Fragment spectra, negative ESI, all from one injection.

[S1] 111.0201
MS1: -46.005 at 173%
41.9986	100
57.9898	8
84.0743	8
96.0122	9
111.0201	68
Composition C4H3N2O2-; not identified further. Retention time: 5.2 min. CE 77.
Assigned peaks: 41.9986 CNO- (loss of C3H3NO); 111.0201 C4H3N2O2- (precursor)

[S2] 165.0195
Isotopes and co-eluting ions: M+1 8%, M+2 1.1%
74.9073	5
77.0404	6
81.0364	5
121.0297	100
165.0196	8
Likely formula C8H6O4 ([M-H]-, ion C8H5O4-). Retention time: 6.8 min. CE 77.
Structure candidates for C8H6O4 [M-H]-, most likely first: Terephthalic acid, O=C(O)c1ccc(C(=O)O)cc1 41%; something else 59%
Assigned peaks: 77.0404 C6H5- (loss of C2O4); 121.0297 C7H5O2- (loss of CO2); 165.0196 C8H5O4- (precursor)

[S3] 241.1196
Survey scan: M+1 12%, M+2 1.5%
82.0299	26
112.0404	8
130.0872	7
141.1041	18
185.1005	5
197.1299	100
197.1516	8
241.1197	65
Likely formula C11H18N2O4 ([M-H]-, ion C11H17N2O4-). Retention time: 3.7 min. CE 77.
Structure candidates for C11H18N2O4 [M-H]-, most likely first: Pyroglutamylleucine, CC(C)CC(NC(=O)C1CCC(=O)N1)C(=O)O 41%; PyroglutamylIsoleucine, CCC(C)C(NC(=O)C1CCC(=O)N1)C(=O)O 28%; 2-[(5-oxopyrrolidine-2-carbonyl)amino]hexanoic acid, CCCCC(NC(=O)C1CCC(=O)N1)C(=O)O 5%; something else 26%
Assigned peaks: 82.0299 C4H4NO-; 112.0404 C5H6NO2-; 130.0872 C6H12NO2-; 141.1041 C7H13N2O-; 197.1299 C10H17N2O2- (loss of CO2); 241.1197 C11H17N2O4- (precursor)

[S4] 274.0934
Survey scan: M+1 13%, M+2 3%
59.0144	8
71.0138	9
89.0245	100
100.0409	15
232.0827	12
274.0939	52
Likely formula C11H17NO7 ([M-H]-, ion C11H16NO7-). Retention time: 5.0 min. CE 77.
Structure candidates for C11H17NO7 [M-H]-, most likely first: CC(O)=NC1C2OCC(O2)C(O)C1OC(C)C(=O)O 43%; CC(=O)NC1C2COC(O2)C(O)C1OC(C)C(=O)O 6%; something else 51%
Assigned peaks: 59.0144 C2H3O2-; 71.0138 C3H3O2-; 89.0245 C3H5O3-; 100.0409 C4H6NO2-; 232.0827 C9H14NO6- (loss of C2H2O); 274.0939 C11H16NO7- (precursor)

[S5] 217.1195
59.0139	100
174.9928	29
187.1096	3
Composition C9H17N2O4-; not identified further. Retention time: 6.0 min. CE 77.
Assigned peaks: 59.0139 C2H3O2-

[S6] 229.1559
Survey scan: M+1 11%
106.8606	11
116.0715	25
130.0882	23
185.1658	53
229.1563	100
Likely formula C11H22N2O3 ([M-H]-, ion C11H21N2O3-). Likely class: Carboxylic acids and derivatives. Retention time: 3.0 min. CE 77.
Structure candidates for C11H22N2O3 [M-H]-, most likely first: Valylleucine, CC(C)CC(NC(=O)C(N)C(C)C)C(=O)O 24%; ValylIsoleucine, CCC(C)C(NC(=O)C(N)C(C)C)C(=O)O 15%; Leucylvaline, CC(C)CC(N)C(=O)NC(C(=O)O)C(C)C 3%; something else 58%
Assigned peaks: 116.0715 C5H10NO2-; 130.0882 C6H12NO2- (loss of C5H9NO); 185.1658 C10H21N2O- (loss of CO2); 229.1563 C11H21N2O3- (precursor)

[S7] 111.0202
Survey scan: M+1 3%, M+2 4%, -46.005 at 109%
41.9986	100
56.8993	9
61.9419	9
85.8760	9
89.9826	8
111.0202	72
Composition C4H3N2O2-; not identified further. Retention time: 5.5 min. CE 77.
Assigned peaks: 41.9986 CNO- (loss of C3H3NO); 111.0202 C4H3N2O2- (precursor)

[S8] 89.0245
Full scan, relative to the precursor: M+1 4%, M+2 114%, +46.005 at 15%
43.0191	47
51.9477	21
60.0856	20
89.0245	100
Composition C3H5O3-; not identified further. Retention time: 3.2 min. CE 77.
Assigned peaks: 43.0191 C2H3O- (loss of CH2O2); 89.0245 C3H5O3- (precursor)

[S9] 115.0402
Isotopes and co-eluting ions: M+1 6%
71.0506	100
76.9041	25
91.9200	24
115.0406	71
Likely formula C5H8O3 ([M-H]-, ion C5H7O3-). Retention time: 4.7 min. CE 77.
Structure candidates for C5H8O3 [M-H]-, most likely first: 3-Oxopentanoic acid, CCC(=O)CC(=O)O 30%; 5-oxopentanoate, O=CCCCC(=O)O 8%; alpha-Ketoisovaleric acid, CC(C)C(=O)C(=O)O 4%; something else 58%
Assigned peaks: 71.0506 C4H7O- (loss of CO2); 115.0406 C5H7O3- (precursor)

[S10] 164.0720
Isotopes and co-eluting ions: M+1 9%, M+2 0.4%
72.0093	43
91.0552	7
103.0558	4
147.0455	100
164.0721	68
Best structure, with high confidence: Phenylalanine, NC(Cc1ccccc1)C(=O)O (C9H11NO2, [M-H]-). Retention time: 5.0 min. CE 77.
Structure candidates for C9H11NO2 [M-H]-, most likely first: Phenylalanine, NC(Cc1ccccc1)C(=O)O 97%; something else 3%
Assigned peaks: 72.0093 C2H2NO2- (loss of C7H8); 91.0552 C7H7- (*Cc1ccccc1); 103.0558 C8H7- (loss of CH3NO2); 147.0455 C9H7O2- (loss of NH3); 164.0721 C9H10NO2- (precursor)

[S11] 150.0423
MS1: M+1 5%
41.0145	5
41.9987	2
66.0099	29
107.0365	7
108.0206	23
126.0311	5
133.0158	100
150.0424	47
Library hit: guanine; C5H5N5O; [M-H]-; Nc1nc(=O)c2[nH]cnc2[nH]1. Retention time: 4.9 min. CE 77.
Assigned peaks: 107.0365 C4H3N4- (loss of HNCO); 108.0206 C4H2N3O- (loss of CH2N2); 150.0424 C5H4N5O- (precursor)

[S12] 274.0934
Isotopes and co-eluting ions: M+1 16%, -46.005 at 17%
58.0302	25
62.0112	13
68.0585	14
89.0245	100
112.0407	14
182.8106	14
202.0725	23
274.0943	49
Composition C11H16NO7-; not identified further. Retention time: 4.3 min. CE 77.
Assigned peaks: 58.0302 C2H4NO-; 89.0245 C3H5O3-; 112.0407 C5H6NO2-; 202.0725 C8H12NO5- (loss of C3H4O2); 274.0943 C11H16NO7- (precursor)

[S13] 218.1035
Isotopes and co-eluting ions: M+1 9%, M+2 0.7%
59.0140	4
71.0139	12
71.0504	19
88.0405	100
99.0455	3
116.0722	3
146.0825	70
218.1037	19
Neutral formula C9H17NO5 ([M-H]-); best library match pantothenic acid, SMILES CC(C)(CO)C(O)C(=O)NCCC(=O)O. Retention time: 6.3 min. CE 77.
Assigned peaks: 59.0140 C2H3O2- acetate or sugar cross-ring ion; 71.0139 C3H3O2-; 71.0504 C4H7O- (*C(C)(C)CO); 88.0405 C3H6NO2-; 99.0455 C5H7O2-; 116.0722 C5H10NO2-; 146.0825 C6H12NO3- (*NC(=O)C(O)C(C)(C)CO); 218.1037 C9H16NO5- (precursor)

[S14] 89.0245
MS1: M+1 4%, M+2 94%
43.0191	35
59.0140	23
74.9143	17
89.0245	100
Composition C3H5O3-; not identified further. Retention time: 4.0 min. CE 77.
Assigned peaks: 43.0191 C2H3O- (loss of CH2O2); 59.0140 C2H3O2- (loss of CH2O); 89.0245 C3H5O3- (precursor)

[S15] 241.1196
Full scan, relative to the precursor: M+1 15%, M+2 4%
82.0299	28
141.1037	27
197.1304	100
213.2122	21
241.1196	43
Likely formula C11H18N2O4 ([M-H]-, ion C11H17N2O4-). Retention time: 2.8 min. CE 77.
Structure candidates for C11H18N2O4 [M-H]-, most likely first: Pyroglutamylleucine, CC(C)CC(NC(=O)C1CCC(=O)N1)C(=O)O 41%; PyroglutamylIsoleucine, CCC(C)C(NC(=O)C1CCC(=O)N1)C(=O)O 28%; 2-[(5-oxopyrrolidine-2-carbonyl)amino]hexanoic acid, CCCCC(NC(=O)C1CCC(=O)N1)C(=O)O 5%; something else 26%
Assigned peaks: 82.0299 C4H4NO-; 141.1037 C7H13N2O-; 197.1304 C10H17N2O2- (loss of CO2); 241.1196 C11H17N2O4- (precursor)

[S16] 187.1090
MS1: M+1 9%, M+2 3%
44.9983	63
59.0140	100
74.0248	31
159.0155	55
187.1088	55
Composition C8H15N2O3-; not identified further. Retention time: 6.0 min. CE 77.
Assigned peaks: 44.9983 CHO2-; 59.0140 C2H3O2-; 74.0248 C2H4NO2-; 187.1088 C8H15N2O3- (precursor)

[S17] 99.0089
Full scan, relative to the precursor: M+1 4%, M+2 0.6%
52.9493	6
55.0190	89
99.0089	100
Likely formula C4H4O3 ([M-H]-, ion C4H3O3-). Retention time: 3.4 min. CE 77.
Structure candidates for C4H4O3 [M-H]-, most likely first: Succinic anhydride, O=C1CCC(=O)O1 16%; O=C(O)C1=CC1O (in silico) 3%; O=C(O)C1C2OC21 (in silico) 3%; something else 78%
Assigned peaks: 55.0190 C3H3O- (loss of CO2); 99.0089 C4H3O3- (precursor)

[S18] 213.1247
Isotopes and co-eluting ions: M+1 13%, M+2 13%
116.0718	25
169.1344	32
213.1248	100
Likely formula C10H18N2O3 ([M-H]-, ion C10H17N2O3-). Likely class: Carboxylic acids and derivatives. Retention time: 6.8 min. CE 77.
Assigned peaks: 116.0718 C5H10NO2- (loss of C5H7NO); 169.1344 C9H17N2O- (loss of CO2); 213.1248 C10H17N2O3- (precursor)

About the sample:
Organism: Escherichia coli
Mass spectrometer: Thermo Orbitrap Exploris 240
Material: bacterial cell pellet
Time: 0 h
Strain: clinical isolate
Dose: 4x MIC
Title: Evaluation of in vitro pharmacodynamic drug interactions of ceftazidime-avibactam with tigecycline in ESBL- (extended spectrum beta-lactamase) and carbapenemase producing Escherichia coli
